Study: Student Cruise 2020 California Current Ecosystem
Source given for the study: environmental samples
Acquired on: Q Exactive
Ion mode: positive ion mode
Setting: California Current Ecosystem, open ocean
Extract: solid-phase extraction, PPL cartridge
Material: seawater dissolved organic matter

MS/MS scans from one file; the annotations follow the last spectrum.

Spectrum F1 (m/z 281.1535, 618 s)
81.0705:4[C6H9+] 95.0861:5[C7H11+] 107.0861:5[C8H11+] 109.1017:5[C8H13+] 119.0855:6[C9H11+] 147.1171:4 161.1326:5[C12H17+] 175.0755:100[C11H11O2+] 203.1799:5 207.1381:6 221.1327:4 235.1122:6[C17H15O+] 235.1485:6[C18H19+] 248.1194:5 249.1485:12 249.1856:5 263.1431:83[C19H19O+] 281.1536:54[C19H21O2+ precursor]
Spectrum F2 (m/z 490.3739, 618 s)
86.0970:3 104.1074:83[C5H14NO+] 132.1020:16[C6H14NO2+] 490.3733:100[C26H52NO7+ precursor]
Spectrum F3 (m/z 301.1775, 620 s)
81.0705:13[C6H9+] 95.0860:14[C7H11+] 105.0703:12[C8H9+] 107.0858:13[C8H11+] 109.1016:12[C8H13+] 119.0858:13[C9H11+] 121.1015:12[C9H13+] 131.0857:13[C10H11+] 133.1014:11[C10H13+] 135.0806:11[C9H11O+] 145.1012:18[C11H13+] 149.0964:11[C10H13O+] 187.1484:12[C14H19+] 205.1584:25[C14H21O+] 233.1537:31[C15H21O2+] 241.1589:10[C17H21O+] 283.1696:15 301.1783:100[C17H26NaO3+ precursor]
Spectrum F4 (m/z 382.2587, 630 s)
81.0706:40[C6H9+] 91.0547:23[C7H7+] 93.0703:28[C7H9+] 95.0861:43[C7H11+] 97.0652:48[C6H9O+] 107.0859:24[C8H11+] 109.1016:43[C8H13+] 119.0859:30[C9H11+] 121.1014:25[C9H13+] 131.0857:33[C10H11+] 133.1011:39[C10H13+] 135.0806:25[C9H11O+] 137.0963:100[C9H13O+] 149.0960:27[C10H13O+] 215.1437:26 233.1544:42[C15H21O2+] 251.1640:74[C15H23O3+] 365.2301:30
Spectrum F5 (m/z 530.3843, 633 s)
81.0705:17[C6H9+] 93.0704:13[C7H9+] 95.0861:18[C7H11+] 104.1073:24[C5H14NO+] 107.0859:14[C8H11+] 109.1017:10[C8H13+] 110.0968:57[C7H12N+] 119.0853:10[C9H11+] 121.1014:12[C9H13+] 133.1013:11[C10H13+] 136.1120:17[C9H14N+] 145.1011:10[C11H13+] 159.1176:8[C12H15+] 176.1437:18[C12H18N+] 458.2604:11 476.3538:17[C32H46NO2+] 494.3633:75[C32H48NO3+] 512.3743:100[C32H50NO4+]
Spectrum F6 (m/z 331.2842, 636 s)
81.0706:66[C6H9+] 83.0863:24[C6H11+] 85.1018:20[C6H13+] 93.0704:22[C7H9+] 95.0860:67[C7H11+] 97.1015:19[C7H13+] 107.0859:20[C8H11+] 109.1015:46[C8H13+] 119.0857:24[C9H11+] 121.1015:26[C9H13+] 123.1172:100[C9H15+] 133.1014:26[C10H13+] 145.1011:24[C11H13+] 173.1330:18[C13H17+] 271.1698:22 299.2003:21 313.2165:36 313.2736:34[C19H37O3+]
Spectrum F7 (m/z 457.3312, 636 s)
81.0705:55[C6H9+] 95.0860:31[C7H11+] 109.0652:34[C7H9O+] 123.1171:44[C9H15+] 131.0857:30[C10H11+] 147.0807:31[C10H11O+] 159.0806:100[C11H11O+] 161.0960:36[C11H13O+] 177.0911:66[C11H13O2+] 185.0962:30[C13H13O+] 187.1121:38[C13H15O+] 199.1118:37[C14H15O+] 201.1276:38[C14H17O+] 217.1224:44[C14H17O2+] 297.1851:50[C20H25O2+] 315.1952:32[C20H27O3+] 421.3131:27 439.3222:73[C29H43O3+]
Spectrum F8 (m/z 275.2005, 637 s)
81.0706:11[C6H9+] 91.0550:12[C7H7+] 95.0860:15[C7H11+] 105.0703:12[C8H9+] 107.0860:11[C8H11+] 109.1014:11[C8H13+] 119.0859:21[C9H11+] 121.1014:17[C9H13+] 133.1012:18[C10H13+] 145.1010:13[C11H13+] 159.1170:24[C12H15+] 173.1325:16[C13H17+] 215.1438:10[C15H19O+] 215.1788:20 219.1370:11 229.1950:11[C17H25+] 257.1903:26[C18H25O+] 275.2007:100[C18H27O2+ precursor]
Spectrum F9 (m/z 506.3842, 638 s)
81.0705:26[C6H9+] 123.1171:28[C9H15+] 147.0804:16[C10H11O+] 159.0805:57[C11H11O+] 161.0964:20[C11H13O+] 177.0910:41[C11H13O2+] 185.0959:15[C13H13O+] 187.1118:20[C13H15O+] 199.1118:22[C14H15O+] 201.1277:33[C14H17O+] 217.1226:33[C14H17O2+] 279.1750:16 297.1853:42 315.1957:45 351.2685:30 421.3101:30[C29H41O2+] 439.3211:100[C29H43O3+] 457.3318:63[C29H45O4+]
Spectrum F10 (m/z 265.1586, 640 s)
79.0548:9[C6H7+] 81.0705:12[C6H9+] 83.0863:9[C6H11+] 93.0702:9[C7H9+] 95.0861:15[C7H11+] 107.0860:27[C8H11+] 109.1015:9[C8H13+] 121.1016:10[C9H13+] 135.1170:10[C10H15+] 149.0236:9 171.0804:29[C12H11O+] 207.1174:8[C16H15+] 209.0964:11[C15H13O+] 221.1324:20[C17H17+] 223.1110:9 247.1481:32[C19H19+] 250.1352:15[C18H18O+•] 265.1588:100[C19H21O+ precursor]
Spectrum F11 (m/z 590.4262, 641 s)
81.0706:13[C6H9+] 85.1018:15[C6H13+] 87.0446:15[C4H7O2+] 89.0602:100 93.0705:11[C7H9+] 95.0862:11[C7H11+] 119.0859:13[C9H11+] 121.0651:28[C8H9O+] 133.0859:58 133.1014:11[C10H13+] 135.0803:24[C9H11O+] 147.0811:19[C10H11O+] 149.0965:21[C10H13O+] 163.1117:15[C11H15O+] 165.0914:23[C10H13O2+] 177.1127:19 247.2064:19[C17H27O+] 291.2316:38[C19H31O2+]
Spectrum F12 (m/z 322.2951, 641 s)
81.0706:13[C6H9+] 85.1018:15[C6H13+] 89.0602:100 93.0704:10[C7H9+] 107.0709:7[C4H11O3+] 107.0860:7[C8H11+] 119.0859:12[C9H11+] 133.0859:36 151.0965:76[C6H15O4+] 248.1515:21 266.1281:8 269.2262:9 287.2349:10 290.1263:20 299.0621:18 304.2334:8 305.2704:10[C17H37O4+] 308.1346:7

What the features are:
F1 (281.1535): Composition C19H21O2+; not identified further.
F2 (490.3739): Composition C26H52NO7+; not identified further.
F3 (301.1775): Likely formula C17H26O3 ([M+Na]+, ion C17H26NaO3+).
F4 (382.2587): Likely formula C21H32O5 ([M+NH4]+, ion C21H36NO5+).
F5 (530.3843): Composition C32H52NO5+; not identified further.
F6 (331.2842): Likely formula C19H38O4 ([M+H]+, ion C19H39O4+).
F7 (457.3312): Composition C29H45O4+; not identified further. Possibly an in-source product of F9.
F8 (275.2005): Composition C18H27O2+; not identified further.
F9 (506.3842): Likely formula C30H48O5 ([M+NH4]+, ion C30H52NO5+).
F10 (265.1586): Composition C19H21O+; not identified further. Class: Steroids and steroid derivatives.
F11 (590.4262): Composition C31H60NO9+; not identified further.
F12 (322.2951): Likely formula C17H36O4 ([M+NH4]+, ion C17H40NO4+). Class: Organooxygen compounds.
Ranked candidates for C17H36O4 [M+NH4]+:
2-[2-(2-undecoxyethoxy)ethoxy]ethanol, CCCCCCCCCCCOCCOCCOCCO 0.47
something else 0.53
